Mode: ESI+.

{"spectrum": "S1", "precursorMz": 520.3326, "chargeState": "1+", "peaks": [[89.0584, 664, "C4H9O2+"], [133.0848, 999, "C6H13O3+"], [134.0889, 100], [157.0152, 147], [177.1126, 211, "C11H15NO+•"], [181.0826, 179], [221.1335, 118], [281.1057, 88], [283.1140, 103, "C14H19O6+"], [503.3042, 171, "C22H47O12+ loss of NH3"]]}
Assignment: The ion is C22H50NO12+. Likely class: Organooxygen compounds. (p = 1.00). RT 3.7 min.

{"spectrum": "S2", "precursorMz": 591.3585, "chargeState": "1+", "peaks": [[87.0431, 101, "C4H7O2+"], [89.0588, 762, "C4H9O2+"], [90.0630, 65], [123.0397, 46], [131.0703, 57], [133.0838, 999, "C6H13O3+"], [134.0880, 82], [177.1111, 197, "C8H17O4+"], [337.1568, 55], [345.1531, 59]]}
Assignment: The ion is C26H55O14+. This ion alone may not settle the call. (p = 0.93). RT 3.9 min.

{"spectrum": "S3", "precursorMz": 437.2367, "chargeState": "1+", "peaks": [[69.0330, 385, "C4H5O+"], [87.0436, 392, "C4H7O2+"], [89.0583, 999, "C4H9O2+"], [99.0441, 646, "C5H7O2+"], [347.1663, 432, "C16H27O8+ loss of C4H10O2"], [349.1835, 441, "C16H29O8+ loss of C4H8O2"], [391.1923, 941, "C18H31O9+ loss of C2H6O"], [393.2089, 516, "C18H33O9+ loss of C2H4O"], [435.2195, 586], [437.2379, 479, "C20H37O10+ (precursor)"]]}
Assignment: Formula C20H36O10 ([M+H]+), rings plus double bonds: 3. No structure assigned. RT 4.2 min.

{"spectrum": "S4", "precursorMz": 311.0797, "chargeState": "1+", "peaks": [[92.0487, 193, "C6H6N+"], [108.0433, 412, "C6H6NO+"], [154.0597, 102, "C6H8N3O2+ loss of C6H7NO2S"], [155.0672, 69], [156.0099, 350, "C6H6NO2S+ loss of C6H9N3O2"], [156.0754, 999, "C6H10N3O2+ loss of C6H5NO2S"], [173.0568, 89], [218.0211, 90, "C6H8N3O4S+ loss of C6H7N"], [245.1016, 100, "C12H13N4O2+ loss of H2O2S"], [311.0801, 142, "C12H15N4O4S+ (precursor)"]]}
Assignment: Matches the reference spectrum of Sulfadimethoxine. Formula C12H14N4O4S, ion [M+H]+, structure COc1cc(NS(=O)(=O)c2ccc(N)cc2)nc(OC)n1. Ambiguous: Sulfadoxine (COc1ncnc(NS(=O)(=O)c2ccc(N)cc2)c1OC) fits too. RT 4.4 min.

{"spectrum": "S5", "precursorMz": 316.2470, "chargeState": "1+", "peaks": [[85.0275, 999, "C4H5O2+"], [86.0319, 59], [109.0632, 77, "C7H9O+"], [123.0797, 154], [125.0916, 58], [144.0988, 63], [155.1434, 53], [195.1362, 78], [257.1715, 75, "C14H25O4+ loss of C3H9N"], [316.2467, 126, "C17H34NO4+ (precursor)"]]}
Assignment: The ion is C17H34NO4+. Likely class: Fatty Acyls. (p = 1.00). RT 5.5 min.

{"spectrum": "S6", "precursorMz": 302.3040, "chargeState": "1+", "peaks": [[88.0756, 89], [102.0899, 40], [106.0851, 35], [109.0999, 25, "C8H13+ loss of C10H27NO2"], [119.0842, 29], [123.0798, 52], [137.0947, 27], [284.2915, 184, "C18H38NO+ loss of H2O"], [285.2968, 53], [302.3042, 999, "C18H40NO2+ (precursor)"]]}
Assignment: The ion is C18H40NO2+. Likely class: Fatty Acyls. (p = 0.99). RT 6.5 min.

{"spectrum": "S7", "precursorMz": 806.5694, "chargeState": "1+", "peaks": [[184.0715, 999, "C5H15NO4P+"], [185.0748, 74], [309.2775, 124, "C20H37O2+"], [806.5710, 73, "C46H81NO8P+ (precursor)"]]}
Assignment: Level 3: PC 38:6 | C46H80NO8P | [M+H]+. Sum composition; the individual chains are not resolved. RT 8.2 min.

{"spectrum": "S8", "precursorMz": 832.5854, "chargeState": "1+", "peaks": [[184.0717, 999, "C5H15NO4P+"], [185.0757, 53], [829.5336, 113], [830.5364, 58], [832.5873, 59]]}
Assignment: Lipid: PC 40:7 (C48H82NO8P, [M+H]+). RT 8.8 min.

{"spectrum": "S9", "precursorMz": 724.5276, "chargeState": "1+", "peaks": [[123.0404, 209], [181.0823, 142], [184.0722, 279, "C5H15NO4P+"], [197.0768, 121], [255.1194, 123], [279.2660, 130, "C19H35O+"], [329.1565, 132], [361.2722, 999, "C23H37O3+"], [362.2758, 205], [364.2624, 278, "C25H34NO+"]]}
Assignment: The ion is C41H75NO7P+. (p = 0.99). RT 9.9 min.

{"spectrum": "S10", "precursorMz": 752.5582, "chargeState": "1+", "peaks": [[123.0395, 73], [184.0718, 999, "C5H15NO4P+"], [203.1784, 67, "C15H23+"], [307.2968, 63, "C21H39O+"], [361.2729, 635], [362.2751, 153], [387.2864, 70, "C25H39O3+"], [390.2782, 84], [392.2901, 114], [609.5290, 56, "C38H74O3P+ loss of C5H5NO4"]]}
Assignment: The ion is C43H79NO7P+. Likely class: Glycerophospholipids. (p = 0.99). RT 10.1 min.

{"spectrum": "S11", "precursorMz": 758.5696, "chargeState": "1+", "peaks": [[184.0717, 999, "C5H15NO4P+"], [185.0752, 52], [756.4988, 194], [757.0013, 179], [758.5680, 65, "C42H81NO8P+ (precursor)"]]}
Assignment: PC 34:2, C42H80NO8P, [M+H]+; phosphatidylcholine by its class-specific fragments. RT 11.7 min.

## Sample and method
Species named by the depositors: Homo sapiens
Mass spectrometer: maXis
Preparation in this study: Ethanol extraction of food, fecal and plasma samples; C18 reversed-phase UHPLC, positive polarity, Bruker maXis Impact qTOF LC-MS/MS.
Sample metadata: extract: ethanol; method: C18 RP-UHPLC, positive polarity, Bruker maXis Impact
Project: CIAO C18-LC-MS/MS Positive Polarity
